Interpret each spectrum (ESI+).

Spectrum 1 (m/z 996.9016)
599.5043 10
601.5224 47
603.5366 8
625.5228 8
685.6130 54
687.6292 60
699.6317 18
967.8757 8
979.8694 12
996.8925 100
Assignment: triacylglycerol; TG 61:5; C64H114O6; [M+NH4]+. RT 665 s.

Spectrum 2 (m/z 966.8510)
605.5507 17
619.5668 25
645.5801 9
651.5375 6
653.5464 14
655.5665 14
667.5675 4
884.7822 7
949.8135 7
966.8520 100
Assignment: The ion is C62H112NO6+. Likely class: Glycerolipids. RT 645 s.

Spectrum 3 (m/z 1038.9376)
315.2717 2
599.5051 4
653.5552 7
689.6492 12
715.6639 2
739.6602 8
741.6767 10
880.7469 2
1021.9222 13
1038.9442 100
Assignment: The ion is C67H124NO6+. RT 687 s.

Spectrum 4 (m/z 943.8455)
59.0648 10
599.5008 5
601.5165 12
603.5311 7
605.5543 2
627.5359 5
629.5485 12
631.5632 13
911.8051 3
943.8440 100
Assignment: The ion is C59H111N2O6+. Another ion of the same compound would help confirm this. RT 639 s.

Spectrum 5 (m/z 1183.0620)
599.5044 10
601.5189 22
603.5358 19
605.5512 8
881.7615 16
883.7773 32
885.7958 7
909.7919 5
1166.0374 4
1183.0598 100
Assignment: Likely formula C75H136O8 ([M+NH4]+, ion C75H140NO8+). RT 685 s.

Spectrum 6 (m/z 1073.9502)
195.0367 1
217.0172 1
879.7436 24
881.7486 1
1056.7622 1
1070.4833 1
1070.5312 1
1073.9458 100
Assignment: Ion formula probably C69H126NaO6+. RT 718 s.

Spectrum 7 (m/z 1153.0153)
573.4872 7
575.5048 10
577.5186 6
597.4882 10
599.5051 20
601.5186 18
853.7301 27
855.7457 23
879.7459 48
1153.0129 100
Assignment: Fragments: 879.7459 C57H99O6+, 855.7457 C55H99O6+, 853.7301 C55H97O6+. Likely formula C73H130O8 ([M+NH4]+, ion C73H134NO8+). Likely class: Glycerolipids. RT 662 s.

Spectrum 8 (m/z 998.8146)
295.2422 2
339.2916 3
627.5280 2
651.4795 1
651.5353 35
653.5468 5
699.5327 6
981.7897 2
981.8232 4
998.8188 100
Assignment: Fragment formulas: 981.7897 C65H105O6+, 651.5353 C43H71O4+, 339.2916 C21H39O3+, 295.2422 C22H31+. triacylglycerol; TG 62:11; C65H104O6; [M+NH4]+. RT 620 s.

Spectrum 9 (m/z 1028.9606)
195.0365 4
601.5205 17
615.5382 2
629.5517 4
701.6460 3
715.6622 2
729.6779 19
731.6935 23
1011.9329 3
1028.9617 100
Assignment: Likely formula C66H122O6 ([M+NH4]+, ion C66H126NO6+). Likely class: Glycerolipids. RT 705 s.

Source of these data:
Study organism: Homo sapiens/Rattus norvegicus
Sample: method: QTOF positive mode
Project: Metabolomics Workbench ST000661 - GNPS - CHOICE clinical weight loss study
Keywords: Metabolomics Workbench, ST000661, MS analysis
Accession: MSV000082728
